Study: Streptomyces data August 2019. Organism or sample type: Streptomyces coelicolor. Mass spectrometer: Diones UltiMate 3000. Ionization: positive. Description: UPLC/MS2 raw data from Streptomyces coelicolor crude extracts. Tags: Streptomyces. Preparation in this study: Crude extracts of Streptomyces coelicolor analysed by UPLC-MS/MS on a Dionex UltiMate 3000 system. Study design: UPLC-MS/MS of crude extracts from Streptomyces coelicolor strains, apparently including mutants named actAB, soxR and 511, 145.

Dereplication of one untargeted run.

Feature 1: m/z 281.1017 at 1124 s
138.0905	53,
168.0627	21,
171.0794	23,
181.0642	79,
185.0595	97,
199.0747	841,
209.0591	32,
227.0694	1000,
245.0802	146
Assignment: Likely formula C14H16O6 ([M+H]+, ion C14H17O6+). Estimated probability 0.93.
Structure candidates for C14H16O6 [M+H]+, most likely first: Juglomycin I, O=C(O)CC(O)CC1CC(=O)c2c(O)cccc2C1O 30%; none of these 70%
Peak assignments: 181.0642 C13H9O+ (CH8O5 lost); 185.0595 C12H9O2+ (C2H8O4 lost); 199.0747 C13H11O2+ (CH6O4 lost); 227.0694 C14H11O3+ (3 H2O lost); 245.0802 C14H13O4+ (2 H2O lost)

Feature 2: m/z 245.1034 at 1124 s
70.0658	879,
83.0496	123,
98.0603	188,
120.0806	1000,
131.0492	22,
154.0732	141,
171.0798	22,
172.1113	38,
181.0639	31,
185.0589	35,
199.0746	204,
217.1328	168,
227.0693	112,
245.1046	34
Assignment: Ion C12H13N4O2+; neutral C12H12N4O2, RDBE 9; structure open.
Peak assignments: 70.0658 C4H8N+ (C8H5N3O2 lost); 83.0496 C5H7O+ (C7H6N4O lost); 98.0603 C5H8NO+ (C7H5N3O lost); 120.0806 C8H10N+ (C4H3N3O2 lost); 154.0732 C7H10N2O2+•; 199.0746 C11H9N3O+•; 227.0693 C12H9N3O2+•; 245.1046 C12H13N4O2+ precursor

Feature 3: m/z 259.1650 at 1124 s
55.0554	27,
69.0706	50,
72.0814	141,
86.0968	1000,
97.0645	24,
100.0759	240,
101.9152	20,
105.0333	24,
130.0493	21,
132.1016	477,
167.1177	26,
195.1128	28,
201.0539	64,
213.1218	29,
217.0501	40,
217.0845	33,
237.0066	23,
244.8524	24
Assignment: Likely formula C12H22N2O4 ([M+H]+, ion C12H23N2O4+). Likely class: Carboxylic acids and derivatives. Estimated probability 0.97.
Structure candidates for C12H22N2O4 [M+H]+, most likely first: CCC(C)C(NC(=O)C(NC=O)C(C)C)C(=O)O (in silico) 7%; CCC(C)C(NC=O)C(=O)NC(C(=O)O)C(C)C (in silico) 3%; none of these 90%
Peak assignments: 69.0706 C5H9+ (C7H14N2O4 lost); 72.0814 C4H10N+ (C8H13NO4 lost); 86.0968 C5H12N+ (C7H11NO4 lost); 100.0759 C5H10NO+ (C7H13NO3 lost); 132.1016 C6H14NO2+ (C6H9NO2 lost)

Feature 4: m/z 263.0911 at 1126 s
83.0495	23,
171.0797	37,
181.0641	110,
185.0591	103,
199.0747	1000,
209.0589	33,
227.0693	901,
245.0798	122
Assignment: Composition C14H15O5+; not identified further. Estimated probability 0.99.
Peak assignments: 181.0641 C13H9O+ (CH6O4 lost); 185.0591 C12H9O2+ (C2H6O3 lost); 199.0747 C13H11O2+ (CH2O2 + H2O lost); 227.0693 C14H11O3+ (2 H2O lost); 245.0798 C14H13O4+ (H2O lost)

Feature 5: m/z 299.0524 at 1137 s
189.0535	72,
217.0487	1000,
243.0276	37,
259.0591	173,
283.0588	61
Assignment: Likely formula C14H12O6 ([M+Na]+, ion C14H12NaO6+). Estimated probability 0.95.
Peak assignments: 189.0535 C11H9O3+ (C3H3NaO3 lost); 217.0487 C12H9O4+ (C2H3NaO2 lost); 259.0591 C14H11O5+ (HNaO lost)

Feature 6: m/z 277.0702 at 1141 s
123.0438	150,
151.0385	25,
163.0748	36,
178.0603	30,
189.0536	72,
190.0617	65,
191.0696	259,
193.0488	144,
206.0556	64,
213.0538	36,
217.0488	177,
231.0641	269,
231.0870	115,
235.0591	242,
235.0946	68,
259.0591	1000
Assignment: Likely formula C14H12O6 ([M+H]+, ion C14H13O6+). Estimated probability 0.99.
Structure candidates for C14H12O6 [M+H]+, most likely first: CC(=O)c1c(O)cc(O)cc1Cc1cc(O)cc(=O)o1 24%; none of these 76%
Peak assignments: 123.0438 C7H7O2+ (C7H6O4 lost); 189.0536 C11H9O3+ (C3H4O3 lost); 191.0696 C11H11O3+ (C3H2O3 lost); 193.0488 C10H9O4+ (C4H4O2 lost); 217.0488 C12H9O4+ (C2H4O2 lost); 231.0641 C13H11O4+ (CH2O2 lost); 235.0591 C12H11O5+ (C2H2O lost); 259.0591 C14H11O5+ (H2O lost)

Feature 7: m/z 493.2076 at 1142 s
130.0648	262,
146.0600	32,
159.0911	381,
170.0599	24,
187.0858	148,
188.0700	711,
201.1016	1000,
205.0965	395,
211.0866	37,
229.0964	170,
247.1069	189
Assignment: Composition C26H29N4O6+; not identified further. Likely class: Carboxylic acids and derivatives. Estimated probability 0.98.
Structure candidates for C13H14N2O3 [2M+H]+, most likely first: N-Acetyltryptophan, CC(=O)NC(Cc1c[nH]c2ccccc12)C(=O)O 30%; none of these 70%
Peak assignments: 130.0648 C9H8N+; 159.0911 C10H11N2+; 187.0858 C11H11N2O+; 188.0700 C11H10NO2+; 201.1016 C12H13N2O+; 205.0965 C11H13N2O2+; 229.0964 C13H13N2O2+; 247.1069 C13H15N2O3+

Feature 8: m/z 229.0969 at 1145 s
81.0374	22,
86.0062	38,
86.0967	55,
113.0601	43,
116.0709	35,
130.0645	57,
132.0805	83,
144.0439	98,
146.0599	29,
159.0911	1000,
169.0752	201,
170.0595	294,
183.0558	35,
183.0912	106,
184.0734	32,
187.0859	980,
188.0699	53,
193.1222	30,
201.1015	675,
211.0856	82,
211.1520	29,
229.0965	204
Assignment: Composition C13H13N2O2+; not identified further. Likely class: Carboxylic acids and derivatives. Estimated probability 1.00. Co-elutes with 7, which gives this ion as a fragment: possibly formed in the source.
Peak assignments: 113.0601 C6H9O2+ (C7H4N2 lost); 130.0645 C9H8N+ (C4H5NO2 lost); 132.0805 C9H10N+ (C4H3NO2 lost); 144.0439 C9H6NO+ (C4H7NO lost); 159.0911 C10H11N2+ (C3H2O2 lost); 169.0752 C11H9N2+ (C2H4O2 lost); 170.0595 C11H8NO+ (C2H5NO lost); 183.0912 C12H11N2+ (CH2O2 lost); 187.0859 C11H11N2O+ (C2H2O lost); 188.0699 C11H10NO2+ (C2H3N lost); 201.1015 C12H13N2O+ (CO lost); 211.0856 C13H11N2O+ (H2O lost); 229.0965 C13H13N2O2+ precursor

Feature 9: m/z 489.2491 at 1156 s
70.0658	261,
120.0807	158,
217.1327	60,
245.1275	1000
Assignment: Composition C28H33N4O4+; not identified further. Likely class: Carboxylic acids and derivatives. Estimated probability 1.00.
Peak assignments: 70.0658 C4H8N+; 120.0807 C8H10N+; 217.1327 C13H17N2O+; 245.1275 C14H17N2O2+

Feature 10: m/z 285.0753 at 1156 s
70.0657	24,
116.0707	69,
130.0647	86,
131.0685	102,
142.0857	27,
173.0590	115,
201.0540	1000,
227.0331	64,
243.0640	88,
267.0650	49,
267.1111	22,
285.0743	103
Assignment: Likely formula C16H12O5 ([M+H]+, ion C16H13O5+). Estimated probability 0.95.
Structure candidates for C16H12O5 [M+H]+, most likely first: 5-[(4-hydroxy-6-oxopyran-2-yl)methyl]-2-methylchromen-4-one, Cc1cc(=O)c2c(Cc3cc(O)cc(=O)o3)cccc2o1 36%; Dehydromutactin, Cc1cc(O)c2c(O)cccc2c1-c1cc(O)cc(=O)o1 12%; none of these 52%
Peak assignments: 173.0590 C11H9O2+ (C5H4O3 lost); 201.0540 C12H9O3+ (C4H4O2 lost); 227.0331 C13H7O4+ (C3H6O lost); 243.0640 C14H11O4+ (C2H2O lost); 267.0650 C16H11O4+ (H2O lost); 285.0743 C16H13O5+ precursor

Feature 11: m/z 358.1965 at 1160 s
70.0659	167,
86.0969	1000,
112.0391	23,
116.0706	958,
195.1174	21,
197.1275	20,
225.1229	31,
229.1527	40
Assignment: Likely formula C16H27N3O6 ([M+H]+, ion C16H28N3O6+). Likely class: Carboxylic acids and derivatives. Estimated probability 0.97.
Structure candidates for C16H27N3O6 [M+H]+, most likely first: CCC(C)C(NC(=O)C(CO)NC(C)=O)C(=O)N1CCCC1C(=O)O (in silico) 12%; none of these 88%
Peak assignments: 70.0659 C4H8N+; 86.0969 C5H12N+; 116.0706 C5H10NO2+; 229.1527 C11H21N2O3+ (C5H7NO3 lost)

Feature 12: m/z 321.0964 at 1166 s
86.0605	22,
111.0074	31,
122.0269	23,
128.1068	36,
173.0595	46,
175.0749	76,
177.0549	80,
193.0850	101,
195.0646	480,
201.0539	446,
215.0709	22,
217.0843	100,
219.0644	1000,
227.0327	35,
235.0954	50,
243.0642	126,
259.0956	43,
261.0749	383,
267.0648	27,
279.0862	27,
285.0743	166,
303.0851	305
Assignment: Likely formula C16H16O7 ([M+H]+, ion C16H17O7+). Estimated probability 0.93.
Structure candidates for C16H16O7 [M+H]+, most likely first: CC1(O)CC(=O)C2=C(CC(O)C=C2Cc2cc(O)cc(=O)o2)O1 31%; CC(=O)c1c(O)cc(O)cc1CC(O)Cc1cc(O)cc(=O)o1 (in silico) 6%; none of these 63%
Peak assignments: 173.0595 C11H9O2+ (C5H8O5 lost); 175.0749 C11H11O2+ (C5H6O5 lost); 177.0549 C10H9O3+ (C6H8O4 lost); 193.0850 C11H13O3+ (C5H4O4 lost); 195.0646 C10H11O4+ (C6H6O3 lost); 201.0539 C12H9O3+ (C4H8O4 lost); 217.0843 C13H13O3+ (C3H4O4 lost); 219.0644 C12H11O4+ (C4H6O3 lost); 235.0954 C13H15O4+ (C3H2O3 lost); 243.0642 C14H11O4+ (C2H6O3 lost); 259.0956 C15H15O4+ (CH2O3 lost); 261.0749 C14H13O5+ (C2H4O2 lost); 285.0743 C16H13O5+ (2 H2O lost); 303.0851 C16H15O6+ (H2O lost)

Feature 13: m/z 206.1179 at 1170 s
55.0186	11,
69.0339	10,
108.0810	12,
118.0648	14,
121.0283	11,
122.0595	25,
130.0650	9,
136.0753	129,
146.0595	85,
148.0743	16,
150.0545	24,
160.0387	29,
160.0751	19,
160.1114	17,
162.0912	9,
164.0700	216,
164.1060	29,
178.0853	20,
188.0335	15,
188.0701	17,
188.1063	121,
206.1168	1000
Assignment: Composition C12H16NO2+; not identified further. Estimated probability 1.00.
Peak assignments: 55.0186 C3H3O+ (C9H13NO lost); 69.0339 C4H5O+ (C8H11NO lost); 108.0810 C7H10N+ (C5H6O2 lost); 118.0648 C8H8N+ (C4H8O2 lost); 121.0283 C7H5O2+ (C5H11N lost); 122.0595 C7H8NO+ (C5H8O lost); 130.0650 C9H8N+ (C3H8O2 lost); 136.0753 C8H10NO+ (C4H6O lost); 146.0595 C9H8NO+ (C3H8O lost); 148.0743 C9H10NO+ (C3H6O lost); 150.0545 C8H8NO2+ (C4H8 lost); 160.0751 C10H10NO+ (C2H6O lost); 160.1114 C11H14N+ (CH2O2 lost); 162.0912 C10H12NO+ (C2H4O lost); 164.0700 C9H10NO2+ (C3H6 lost); 164.1060 C10H14NO+ (C2H2O lost); 178.0853 C10H12NO2+ (C2H4 lost); 188.1063 C12H14NO+ (H2O lost); 206.1168 C12H16NO2+ precursor

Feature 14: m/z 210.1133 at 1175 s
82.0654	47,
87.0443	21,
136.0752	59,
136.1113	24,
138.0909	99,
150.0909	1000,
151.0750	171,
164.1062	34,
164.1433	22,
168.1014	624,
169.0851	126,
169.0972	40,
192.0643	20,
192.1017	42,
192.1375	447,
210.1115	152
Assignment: Likely formula C11H15NO3 ([M+H]+, ion C11H16NO3+). Estimated probability 0.91.
Peak assignments: 82.0654 C5H8N+ (C6H8O3 lost); 136.0752 C8H10NO+ (C3H6O2 lost); 138.0909 C8H12NO+ (C3H4O2 lost); 150.0909 C9H12NO+ (C2H4O2 lost); 151.0750 C9H11O2+ (C2H5NO lost); 168.1014 C9H14NO2+ (C2H2O lost); 169.0851 C9H13O3+ (C2H3N lost); 192.1017 C11H14NO2+ (H2O lost); 210.1115 C11H16NO3+ precursor

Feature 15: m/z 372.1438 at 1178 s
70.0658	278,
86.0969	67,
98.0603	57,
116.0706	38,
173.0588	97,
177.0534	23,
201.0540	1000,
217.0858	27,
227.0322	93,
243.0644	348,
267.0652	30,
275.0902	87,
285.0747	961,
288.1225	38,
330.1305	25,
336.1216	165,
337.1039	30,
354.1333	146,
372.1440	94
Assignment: Likely formula C20H21NO6 ([M+H]+, ion C20H22NO6+). Estimated probability 0.86.
Peak assignments: 70.0658 C4H8N+; 86.0969 C5H12N+; 98.0603 C5H8NO+; 173.0588 C11H9O2+ (C9H13NO4 lost); 201.0540 C12H9O3+ (C8H13NO3 lost); 227.0322 C13H7O4+ (C7H15NO2 lost); 243.0644 C14H11O4+ (C6H11NO2 lost); 275.0902 C15H15O5+ (C5H7NO lost); 285.0747 C16H13O5+ (C4H9NO lost); 336.1216 C20H18NO4+ (2 H2O lost); 354.1333 C20H20NO5+ (H2O lost); 372.1440 C20H22NO6+ precursor

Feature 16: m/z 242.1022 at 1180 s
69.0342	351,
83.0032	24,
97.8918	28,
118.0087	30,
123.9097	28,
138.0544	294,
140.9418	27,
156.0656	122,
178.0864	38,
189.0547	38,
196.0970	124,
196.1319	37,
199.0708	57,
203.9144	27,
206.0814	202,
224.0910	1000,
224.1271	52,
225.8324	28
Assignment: Likely formula C11H15NO5 ([M+H]+, ion C11H16NO5+). Estimated probability 0.86.
Peak assignments: 69.0342 C4H5O+ (C7H11NO4 lost); 138.0544 C7H8NO2+ (C4H8O3 lost); 156.0656 C7H10NO3+ (C4H6O2 lost); 196.0970 C10H14NO3+ (CH2O2 lost); 206.0814 C11H12NO3+ (2 H2O lost); 224.0910 C11H14NO4+ (H2O lost)

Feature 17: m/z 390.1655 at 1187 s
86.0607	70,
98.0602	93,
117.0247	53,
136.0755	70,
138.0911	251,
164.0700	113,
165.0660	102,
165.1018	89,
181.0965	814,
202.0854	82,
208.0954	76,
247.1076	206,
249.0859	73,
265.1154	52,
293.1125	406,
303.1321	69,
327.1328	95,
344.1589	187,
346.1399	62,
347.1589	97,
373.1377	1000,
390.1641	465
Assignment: Likely formula C19H23N3O6 ([M+H]+, ion C19H24N3O6+). Likely class: Carboxylic acids and derivatives. Estimated probability 0.84.
Peak assignments: 86.0607 C4H8NO+; 98.0602 C5H8NO+; 136.0755 C8H10NO+; 138.0911 C8H12NO+; 164.0700 C9H10NO2+; 165.0660 C8H9N2O2+; 165.1018 C9H13N2O+; 181.0965 C9H13N2O2+; 202.0854 C12H12NO2+ (C7H12N2O4 lost); 208.0954 C11H14NO3+ (C8H10N2O3 lost); 247.1076 C13H15N2O3+ (C6H9NO3 lost); 249.0859 C12H13N2O4+ (C7H11NO2 lost); 293.1125 C14H17N2O5+ (C5H7NO lost); 303.1321 C16H19N2O4+ (C3H5NO2 lost); 327.1328 C18H19N2O4+ (CH5NO2 lost); 344.1589 C18H22N3O4+ (CH2O2 lost); 346.1399 C17H20N3O5+ (C2H4O lost); 347.1589 C18H23N2O5+ (HNCO lost); 373.1377 C19H21N2O6+ (NH3 lost); 390.1641 C19H24N3O6+ precursor

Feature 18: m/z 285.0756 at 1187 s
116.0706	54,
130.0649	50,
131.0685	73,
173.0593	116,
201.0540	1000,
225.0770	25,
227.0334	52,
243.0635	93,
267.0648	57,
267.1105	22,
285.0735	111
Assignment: Likely formula C16H12O5 ([M+H]+, ion C16H13O5+). Estimated probability 0.95.
Structure candidates for C16H12O5 [M+H]+, most likely first: 5-[(4-hydroxy-6-oxopyran-2-yl)methyl]-2-methylchromen-4-one, Cc1cc(=O)c2c(Cc3cc(O)cc(=O)o3)cccc2o1 36%; Dehydromutactin, Cc1cc(O)c2c(O)cccc2c1-c1cc(O)cc(=O)o1 12%; none of these 52%
Peak assignments: 173.0593 C11H9O2+ (C5H4O3 lost); 201.0540 C12H9O3+ (C4H4O2 lost); 227.0334 C13H7O4+ (C3H6O lost); 243.0635 C14H11O4+ (C2H2O lost); 267.0648 C16H11O4+ (H2O lost); 285.0735 C16H13O5+ precursor

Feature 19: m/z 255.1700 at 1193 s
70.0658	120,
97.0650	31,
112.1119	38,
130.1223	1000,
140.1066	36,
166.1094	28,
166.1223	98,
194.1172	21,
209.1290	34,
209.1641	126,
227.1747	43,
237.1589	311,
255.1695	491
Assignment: Likely formula C13H22N2O3 ([M+H]+, ion C13H23N2O3+). Likely class: Carboxylic acids and derivatives. Estimated probability 0.78.
Peak assignments: 70.0658 C4H8N+ (C9H15NO3 lost); 130.1223 C7H16NO+ (C6H7NO2 lost); 166.1223 C10H16NO+ (C3H7NO2 lost); 209.1641 C12H21N2O+ (CH2O2 lost); 227.1747 C12H23N2O2+ (CO lost); 237.1589 C13H21N2O2+ (H2O lost); 255.1695 C13H23N2O3+ precursor

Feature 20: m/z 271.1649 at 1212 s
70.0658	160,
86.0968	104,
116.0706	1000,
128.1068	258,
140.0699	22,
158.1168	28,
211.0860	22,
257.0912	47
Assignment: Likely formula C13H22N2O4 ([M+H]+, ion C13H23N2O4+). Likely class: Carboxylic acids and derivatives. Estimated probability 0.99.
Structure candidates for C13H22N2O4 [M+H]+, most likely first: CC(=O)NC(CC(C)C)C(=O)N1CCCC1C(=O)O 10%; CCC(C)C(NC(C)=O)C(=O)N1CCCC1C(=O)O (in silico) 7%; none of these 83%
Peak assignments: 70.0658 C4H8N+; 86.0968 C5H12N+ (C8H11NO4 lost); 116.0706 C5H10NO2+ (C8H13NO2 lost); 128.1068 C7H14NO+ (C6H9NO3 lost)
